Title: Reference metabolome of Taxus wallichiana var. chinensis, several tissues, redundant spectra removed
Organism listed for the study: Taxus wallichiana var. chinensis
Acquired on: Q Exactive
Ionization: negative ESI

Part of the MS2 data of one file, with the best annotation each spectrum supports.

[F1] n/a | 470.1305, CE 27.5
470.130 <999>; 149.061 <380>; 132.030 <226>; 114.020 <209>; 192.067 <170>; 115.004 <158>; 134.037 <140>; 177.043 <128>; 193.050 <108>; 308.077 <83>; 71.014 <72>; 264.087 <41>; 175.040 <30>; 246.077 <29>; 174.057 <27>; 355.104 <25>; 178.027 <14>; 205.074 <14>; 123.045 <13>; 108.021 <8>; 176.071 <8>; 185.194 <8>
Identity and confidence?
Likely formula C20H25NO12 ([M-H]-, ion C20H24NO12-). Estimated probability 0.99.
Peak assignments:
- m/z 71.014 C3H3O2-
- m/z 114.020 C4H4NO3-
- m/z 115.004 C4H3O4-
- m/z 132.030 C4H6NO4-
- m/z 134.037 C8H6O2-•
- m/z 149.061 C9H9O2-
- m/z 174.057 C10H8NO2-
- m/z 175.040 C10H7O3-
- m/z 177.043 C9H7NO3-•
- m/z 192.067 C10H10NO3-
- m/z 193.050 C10H9O4-
- m/z 246.077 C13H12NO4-
- m/z 264.087 C13H14NO5-
- m/z 308.077 C14H14NO7-
- m/z 355.104 C16H19O9-
- m/z 470.130 C20H24NO12- precursor

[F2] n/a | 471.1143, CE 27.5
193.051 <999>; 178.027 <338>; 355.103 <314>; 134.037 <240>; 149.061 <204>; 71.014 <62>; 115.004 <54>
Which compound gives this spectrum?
Likely formula C20H24O13 ([M-H]-, ion C20H23O13-). Estimated probability 0.97.
Peak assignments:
- m/z 71.014 C3H3O2-
- m/z 115.004 C4H3O4-
- m/z 134.037 C8H6O2-•
- m/z 149.061 C9H9O2-
- m/z 178.027 C9H6O4-•
- m/z 193.051 C10H9O4-
- m/z 355.103 C16H19O9-
Possible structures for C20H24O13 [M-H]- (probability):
- COc1cc(C=CC(=O)OC(CC(=O)O)C(=O)O)ccc1OC1OC(CO)C(O)C(O)C1O (in silico): 0.13
- other: 0.87

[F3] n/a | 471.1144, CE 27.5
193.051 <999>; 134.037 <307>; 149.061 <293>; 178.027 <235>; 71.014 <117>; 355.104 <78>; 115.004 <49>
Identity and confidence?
Likely formula C20H24O13 ([M-H]-, ion C20H23O13-). Estimated probability 0.97.
Peak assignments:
- m/z 71.014 C3H3O2-
- m/z 115.004 C4H3O4-
- m/z 134.037 C8H6O2-•
- m/z 149.061 C9H9O2-
- m/z 178.027 C9H6O4-•
- m/z 193.051 C10H9O4-
- m/z 355.104 C16H19O9-
Possible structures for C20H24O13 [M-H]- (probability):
- COc1cc(C=CC(=O)OC(CC(=O)O)C(=O)O)ccc1OC1OC(CO)C(O)C(O)C1O (in silico): 0.13
- other: 0.87

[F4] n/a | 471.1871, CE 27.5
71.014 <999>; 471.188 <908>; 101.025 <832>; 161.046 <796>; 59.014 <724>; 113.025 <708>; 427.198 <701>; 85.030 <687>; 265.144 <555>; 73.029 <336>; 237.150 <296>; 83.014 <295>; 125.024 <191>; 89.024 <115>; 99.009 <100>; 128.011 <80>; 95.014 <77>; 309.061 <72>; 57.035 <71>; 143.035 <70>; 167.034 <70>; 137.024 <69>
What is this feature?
Likely formula C22H32O11 ([M-H]-, ion C22H31O11-). Estimated probability 0.82.
Peak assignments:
- m/z 57.035 C3H5O-
- m/z 59.014 C2H3O2-
- m/z 71.014 C3H3O2-
- m/z 73.029 C3H5O2-
- m/z 83.014 C4H3O2-
- m/z 85.030 C4H5O2-
- m/z 89.024 C3H5O3-
- m/z 95.014 C5H3O2-
- m/z 99.009 C4H3O3-
- m/z 101.025 C4H5O3-
- m/z 113.025 C5H5O3-
- m/z 125.024 C6H5O3-
- m/z 137.024 C7H5O3-
- m/z 143.035 C6H7O4-
- m/z 161.046 C6H9O5-
- m/z 237.150 C14H21O3-
- m/z 265.144 C15H21O4-
- m/z 309.061 C14H13O8-
- m/z 427.198 C21H31O9- (CO2 lost)
- m/z 471.188 C22H31O11- precursor

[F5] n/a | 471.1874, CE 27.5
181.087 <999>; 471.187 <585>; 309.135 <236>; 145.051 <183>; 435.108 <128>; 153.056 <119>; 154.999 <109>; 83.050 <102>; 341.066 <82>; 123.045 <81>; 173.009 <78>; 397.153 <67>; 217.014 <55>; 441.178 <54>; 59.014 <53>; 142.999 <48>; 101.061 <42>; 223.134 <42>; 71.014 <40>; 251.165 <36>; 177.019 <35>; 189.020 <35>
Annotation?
Likely formula C22H32O11 ([M-H]-, ion C22H31O11-). Estimated probability 0.84.
Peak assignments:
- m/z 59.014 C2H3O2-
- m/z 71.014 C3H3O2-
- m/z 83.050 C5H7O-
- m/z 101.061 C5H9O2-
- m/z 123.045 C7H7O2-
- m/z 142.999 C5H3O5-
- m/z 145.051 C6H9O4-
- m/z 153.056 C8H9O3-
- m/z 173.009 C6H5O6-
- m/z 181.087 C10H13O3-
- m/z 223.134 C13H19O3-
- m/z 309.135 C16H21O6-
- m/z 441.178 C21H29O10- (CH2O lost)
- m/z 471.187 C22H31O11- precursor

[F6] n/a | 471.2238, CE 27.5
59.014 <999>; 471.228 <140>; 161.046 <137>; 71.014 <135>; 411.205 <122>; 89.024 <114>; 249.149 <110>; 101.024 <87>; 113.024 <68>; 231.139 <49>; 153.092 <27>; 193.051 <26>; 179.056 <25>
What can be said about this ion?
Ion formula C23H35O10-; adduct and structure open. Class: Prenol lipids. Estimated probability 0.97.
Peak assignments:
- m/z 59.014 C2H3O2-
- m/z 71.014 C3H3O2-
- m/z 89.024 C3H5O3-
- m/z 101.024 C4H5O3-
- m/z 113.024 C5H5O3-
- m/z 161.046 C6H9O5-
- m/z 231.139 C15H19O2-
- m/z 249.149 C15H21O3-
- m/z 471.228 C23H35O10- precursor

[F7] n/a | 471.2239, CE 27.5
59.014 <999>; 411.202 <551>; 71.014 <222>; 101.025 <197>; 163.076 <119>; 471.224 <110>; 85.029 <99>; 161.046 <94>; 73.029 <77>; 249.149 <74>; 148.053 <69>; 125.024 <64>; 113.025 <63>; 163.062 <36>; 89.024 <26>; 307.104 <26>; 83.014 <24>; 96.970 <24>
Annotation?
Ion formula C23H35O10-; adduct and structure open. Estimated probability 0.97.
Peak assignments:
- m/z 59.014 C2H3O2-
- m/z 71.014 C3H3O2-
- m/z 73.029 C3H5O2-
- m/z 85.029 C4H5O2-
- m/z 101.025 C4H5O3-
- m/z 113.025 C5H5O3-
- m/z 125.024 C6H5O3-
- m/z 161.046 C6H9O5-
- m/z 163.076 C10H11O2-
- m/z 249.149 C15H21O3-
- m/z 411.202 C21H31O8- (C2H4O2 lost)
- m/z 471.224 C23H35O10- precursor

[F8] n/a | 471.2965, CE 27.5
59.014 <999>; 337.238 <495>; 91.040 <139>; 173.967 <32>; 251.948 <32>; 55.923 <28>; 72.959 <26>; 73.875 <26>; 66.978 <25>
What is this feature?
Best ion formula, uncertain: C25H43O8-. Estimated probability 0.84.
Peak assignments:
- m/z 59.014 C2H3O2-
- m/z 91.040 C3H7O3-
- m/z 337.238 C20H33O4-

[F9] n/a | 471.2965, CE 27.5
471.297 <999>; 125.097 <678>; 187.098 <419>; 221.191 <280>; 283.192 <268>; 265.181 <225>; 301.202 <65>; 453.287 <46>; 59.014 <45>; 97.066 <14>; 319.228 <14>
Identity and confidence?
Ion formula C25H43O8-; adduct and structure open. Class: Carboxylic acids and derivatives. Estimated probability 1.00.
Peak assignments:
- m/z 59.014 C2H3O2-
- m/z 125.097 C8H13O-
- m/z 187.098 C9H15O4-
- m/z 221.191 C15H25O-
- m/z 265.181 C16H25O3-
- m/z 283.192 C16H27O4-
- m/z 301.202 C16H29O5-
- m/z 453.287 C25H41O7- (H2O lost)
- m/z 471.297 C25H43O8- precursor

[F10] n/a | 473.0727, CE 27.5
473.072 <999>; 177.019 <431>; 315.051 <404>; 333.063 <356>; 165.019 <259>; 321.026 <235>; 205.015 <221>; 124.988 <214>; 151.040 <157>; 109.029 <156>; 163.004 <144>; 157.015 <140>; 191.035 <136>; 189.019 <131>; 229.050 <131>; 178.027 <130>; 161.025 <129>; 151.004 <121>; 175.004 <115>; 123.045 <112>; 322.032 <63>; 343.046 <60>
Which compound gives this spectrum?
Likely formula C22H18O12 ([M-H]-, ion C22H17O12-). Estimated probability 0.96.
Peak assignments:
- m/z 109.029 C6H5O2-
- m/z 123.045 C7H7O2-
- m/z 151.040 C8H7O3-
- m/z 157.015 C6H5O5-
- m/z 161.025 C9H5O3-
- m/z 165.019 C8H5O4-
- m/z 177.019 C9H5O4-
- m/z 178.027 C9H6O4-•
- m/z 191.035 C10H7O4-
- m/z 229.050 C13H9O4-
- m/z 315.051 C16H11O7-
- m/z 321.026 C14H9O9-
- m/z 322.032 C14H10O9-•
- m/z 333.063 C16H13O8-
- m/z 343.046 C17H11O8-
- m/z 473.072 C22H17O12- precursor

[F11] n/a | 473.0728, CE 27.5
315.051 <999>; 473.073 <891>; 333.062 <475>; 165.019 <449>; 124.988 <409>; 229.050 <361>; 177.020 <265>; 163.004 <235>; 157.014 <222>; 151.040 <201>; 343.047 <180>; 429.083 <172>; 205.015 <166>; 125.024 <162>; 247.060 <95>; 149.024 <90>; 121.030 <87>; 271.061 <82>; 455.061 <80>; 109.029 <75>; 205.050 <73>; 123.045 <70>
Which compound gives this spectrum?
Likely formula C22H18O12 ([M-H]-, ion C22H17O12-). Estimated probability 0.99.
Peak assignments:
- m/z 109.029 C6H5O2-
- m/z 121.030 C7H5O2-
- m/z 123.045 C7H7O2-
- m/z 125.024 C6H5O3-
- m/z 149.024 C8H5O3-
- m/z 151.040 C8H7O3-
- m/z 157.014 C6H5O5-
- m/z 165.019 C8H5O4-
- m/z 177.020 C9H5O4-
- m/z 205.050 C11H9O4-
- m/z 229.050 C13H9O4-
- m/z 271.061 C15H11O5-
- m/z 315.051 C16H11O7-
- m/z 333.062 C16H13O8-
- m/z 343.047 C17H11O8-
- m/z 429.083 C21H17O10- (CO2 lost)
- m/z 455.061 C22H15O11- (H2O lost)
- m/z 473.073 C22H17O12- precursor

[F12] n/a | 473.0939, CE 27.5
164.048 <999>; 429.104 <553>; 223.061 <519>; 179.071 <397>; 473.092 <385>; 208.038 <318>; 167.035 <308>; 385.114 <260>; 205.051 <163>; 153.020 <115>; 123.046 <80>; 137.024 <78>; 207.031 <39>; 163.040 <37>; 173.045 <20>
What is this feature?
Best ion formula, uncertain: C19H21O14-. Estimated probability 0.60.
Peak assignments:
- m/z 123.046 C7H7O2-
- m/z 137.024 C7H5O3-
- m/z 153.020 C7H5O4-
- m/z 164.048 C9H8O3-•
- m/z 167.035 C8H7O4-
- m/z 179.071 C10H11O3-
- m/z 205.051 C11H9O4-
- m/z 208.038 C10H8O5-•
- m/z 223.061 C11H11O5-
- m/z 385.114 C17H21O10- (C2O4 lost)
- m/z 429.104 C18H21O12- (CO2 lost)
- m/z 473.092 C19H21O14- precursor

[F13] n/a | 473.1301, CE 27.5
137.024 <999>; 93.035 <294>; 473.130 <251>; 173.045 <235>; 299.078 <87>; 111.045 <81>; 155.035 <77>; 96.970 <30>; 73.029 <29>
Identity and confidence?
Likely formula C20H26O13 ([M-H]-, ion C20H25O13-). Estimated probability 0.98.
Peak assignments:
- m/z 93.035 C6H5O-
- m/z 111.045 C6H7O2-
- m/z 137.024 C7H5O3-
- m/z 155.035 C7H7O4-
- m/z 173.045 C7H9O5-
- m/z 299.078 C13H15O8-
- m/z 473.130 C20H25O13- precursor

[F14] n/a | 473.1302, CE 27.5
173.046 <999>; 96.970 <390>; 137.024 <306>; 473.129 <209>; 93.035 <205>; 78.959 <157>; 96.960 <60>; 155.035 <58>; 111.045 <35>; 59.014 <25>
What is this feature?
Likely formula C20H26O13 ([M-H]-, ion C20H25O13-). Estimated probability 0.97.
Peak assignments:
- m/z 93.035 C6H5O-
- m/z 137.024 C7H5O3-
- m/z 155.035 C7H7O4-
- m/z 173.046 C7H9O5-
- m/z 473.129 C20H25O13- precursor

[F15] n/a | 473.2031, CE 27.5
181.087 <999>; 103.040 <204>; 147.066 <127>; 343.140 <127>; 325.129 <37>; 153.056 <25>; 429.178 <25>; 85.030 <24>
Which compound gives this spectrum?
Best ion formula, uncertain: C22H33O11-. Estimated probability 0.88.
Peak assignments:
- m/z 103.040 C4H7O3-
- m/z 147.066 C6H11O4-
- m/z 181.087 C10H13O3-
- m/z 343.140 C16H23O8-

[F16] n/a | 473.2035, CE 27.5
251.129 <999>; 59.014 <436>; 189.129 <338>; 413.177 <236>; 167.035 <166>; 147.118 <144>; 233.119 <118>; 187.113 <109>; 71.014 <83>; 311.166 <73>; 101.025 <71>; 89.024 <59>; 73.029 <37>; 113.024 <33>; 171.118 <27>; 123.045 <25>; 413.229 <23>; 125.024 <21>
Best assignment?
Best ion formula, uncertain: C22H33O11-. Estimated probability 0.87.
Peak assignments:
- m/z 59.014 C2H3O2-
- m/z 71.014 C3H3O2-
- m/z 89.024 C3H5O3-
- m/z 101.025 C4H5O3-
- m/z 147.118 C11H15-
- m/z 167.035 C8H7O4-
- m/z 187.113 C13H15O-
- m/z 189.129 C13H17O-
- m/z 233.119 C14H17O3-
- m/z 251.129 C14H19O4-
- m/z 311.166 C20H23O3-

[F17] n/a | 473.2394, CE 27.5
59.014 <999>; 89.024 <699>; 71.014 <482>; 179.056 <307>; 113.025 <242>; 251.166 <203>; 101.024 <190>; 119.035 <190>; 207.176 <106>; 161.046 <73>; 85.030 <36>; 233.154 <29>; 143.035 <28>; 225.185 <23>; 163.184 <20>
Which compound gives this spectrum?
Likely formula C23H38O10 ([M-H]-, ion C23H37O10-). Estimated probability 0.83.
Peak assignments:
- m/z 59.014 C2H3O2-
- m/z 71.014 C3H3O2-
- m/z 89.024 C3H5O3-
- m/z 101.024 C4H5O3-
- m/z 113.025 C5H5O3-
- m/z 119.035 C4H7O4-
- m/z 161.046 C6H9O5-
- m/z 179.056 C6H11O6-
- m/z 207.176 C14H23O-
- m/z 251.166 C15H23O3-

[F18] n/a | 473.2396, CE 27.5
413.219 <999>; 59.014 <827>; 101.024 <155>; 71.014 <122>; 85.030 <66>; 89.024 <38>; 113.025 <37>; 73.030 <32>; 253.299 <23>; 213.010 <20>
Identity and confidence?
Ion formula C23H37O10-; adduct and structure open. Estimated probability 0.99.
Peak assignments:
- m/z 59.014 C2H3O2-
- m/z 71.014 C3H3O2-
- m/z 85.030 C4H5O2-
- m/z 101.024 C4H5O3-
- m/z 413.219 C21H33O8- (C2H4O2 lost)

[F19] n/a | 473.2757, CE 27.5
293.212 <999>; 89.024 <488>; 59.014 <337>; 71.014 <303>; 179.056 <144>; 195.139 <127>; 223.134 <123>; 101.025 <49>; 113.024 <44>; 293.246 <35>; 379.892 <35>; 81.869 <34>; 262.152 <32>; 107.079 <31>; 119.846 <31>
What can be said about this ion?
Best ion formula, uncertain: C24H41O9-. Estimated probability 0.89.
Peak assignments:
- m/z 59.014 C2H3O2-
- m/z 71.014 C3H3O2-
- m/z 89.024 C3H5O3-
- m/z 101.025 C4H5O3-
- m/z 113.024 C5H5O3-
- m/z 179.056 C6H11O6-
- m/z 195.139 C12H19O2-
- m/z 223.134 C13H19O3-
- m/z 293.212 C18H29O3-

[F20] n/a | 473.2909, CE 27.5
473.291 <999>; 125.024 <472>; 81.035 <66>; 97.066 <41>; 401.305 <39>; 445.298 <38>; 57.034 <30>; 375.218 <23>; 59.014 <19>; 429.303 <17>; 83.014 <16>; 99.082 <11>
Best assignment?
Likely formula C28H42O6 ([M-H]-, ion C28H41O6-). Estimated probability 0.99.
Peak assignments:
- m/z 57.034 C3H5O-
- m/z 59.014 C2H3O2-
- m/z 81.035 C5H5O-
- m/z 97.066 C6H9O-
- m/z 125.024 C6H5O3-
- m/z 375.218 C22H31O5- (C6H10O lost)
- m/z 401.305 C26H41O3- (C2O3 lost)
- m/z 473.291 C28H41O6- precursor

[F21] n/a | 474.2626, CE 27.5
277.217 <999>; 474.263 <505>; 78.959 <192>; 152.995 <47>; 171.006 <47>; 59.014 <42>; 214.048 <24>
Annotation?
lysophosphatidylethanolamine; LPE 18:3; C23H42NO7P; [M-H]-.
Peak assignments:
- m/z 59.014 C2H3O2-
- m/z 78.959 O3P-
- m/z 152.995 C3H6O5P-
- m/z 171.006 C3H8O6P-
- m/z 277.217 C18H29O2-
- m/z 474.263 C23H41NO7P- precursor

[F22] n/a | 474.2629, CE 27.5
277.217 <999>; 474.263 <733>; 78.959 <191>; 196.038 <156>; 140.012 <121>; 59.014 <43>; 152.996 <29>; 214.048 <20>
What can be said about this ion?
Lipid: LPE 18:3 (C23H42NO7P, [M-H]-).
Peak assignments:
- m/z 59.014 C2H3O2-
- m/z 78.959 O3P-
- m/z 140.012 C2H7NO4P-
- m/z 196.038 C5H11NO5P-
- m/z 277.217 C18H29O2-
- m/z 474.263 C23H41NO7P- precursor

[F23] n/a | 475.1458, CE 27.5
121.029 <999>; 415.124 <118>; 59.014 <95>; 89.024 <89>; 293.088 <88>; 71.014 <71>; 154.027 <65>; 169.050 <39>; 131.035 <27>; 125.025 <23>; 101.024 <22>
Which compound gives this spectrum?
Ion formula C20H27O13-; adduct and structure open. Estimated probability 0.99.
Peak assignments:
- m/z 59.014 C2H3O2-
- m/z 71.014 C3H3O2-
- m/z 89.024 C3H5O3-
- m/z 121.029 C7H5O2-
- m/z 293.088 C11H17O9-
- m/z 415.124 C18H23O11- (C2H4O2 lost)

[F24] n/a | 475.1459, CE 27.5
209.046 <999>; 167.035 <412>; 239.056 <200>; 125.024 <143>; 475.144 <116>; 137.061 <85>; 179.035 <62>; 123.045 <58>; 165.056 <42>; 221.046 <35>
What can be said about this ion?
Likely formula C20H28O13 ([M-H]-, ion C20H27O13-). Estimated probability 1.00.
Peak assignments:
- m/z 123.045 C7H7O2-
- m/z 125.024 C6H5O3-
- m/z 137.061 C8H9O2-
- m/z 165.056 C9H9O3-
- m/z 167.035 C8H7O4-
- m/z 179.035 C9H7O4-
- m/z 209.046 C10H9O5-
- m/z 239.056 C11H11O6-
- m/z 475.144 C20H27O13- precursor
Possible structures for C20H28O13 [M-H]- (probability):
- CC(=O)c1c(O)cc(O)c(C2OC(COC3OC(C)C(O)C(O)C3O)C(O)C(O)C2O)c1O (in silico): 0.19
- CC(=O)c1c(O)cc(OC2OC(CO)C(O)C(O)C2OC2OC(C)C(O)C(O)C2O)cc1O: 0.06
- other: 0.75

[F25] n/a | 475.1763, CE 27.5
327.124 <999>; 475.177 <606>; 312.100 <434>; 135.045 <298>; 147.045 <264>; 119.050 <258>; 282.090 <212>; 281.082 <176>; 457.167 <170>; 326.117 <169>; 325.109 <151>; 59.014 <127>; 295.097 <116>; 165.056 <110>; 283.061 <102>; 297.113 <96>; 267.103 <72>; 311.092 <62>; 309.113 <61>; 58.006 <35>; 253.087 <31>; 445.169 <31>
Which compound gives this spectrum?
Ion formula C28H27O7-; adduct and structure open. Estimated probability 0.98.
Peak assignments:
- m/z 59.014 C2H3O2-
- m/z 119.050 C8H7O-
- m/z 135.045 C8H7O2-
- m/z 147.045 C9H7O2-
- m/z 165.056 C9H9O3-
- m/z 267.103 C17H15O3-
- m/z 281.082 C17H13O4-
- m/z 282.090 C17H14O4-•
- m/z 283.061 C16H11O5-
- m/z 297.113 C18H17O4-
- m/z 309.113 C19H17O4-
- m/z 311.092 C18H15O5-
- m/z 312.100 C18H16O5-•
- m/z 325.109 C19H17O5-
- m/z 326.117 C19H18O5-•
- m/z 327.124 C19H19O5-
- m/z 457.167 C28H25O6- (H2O lost)
- m/z 475.177 C28H27O7- precursor
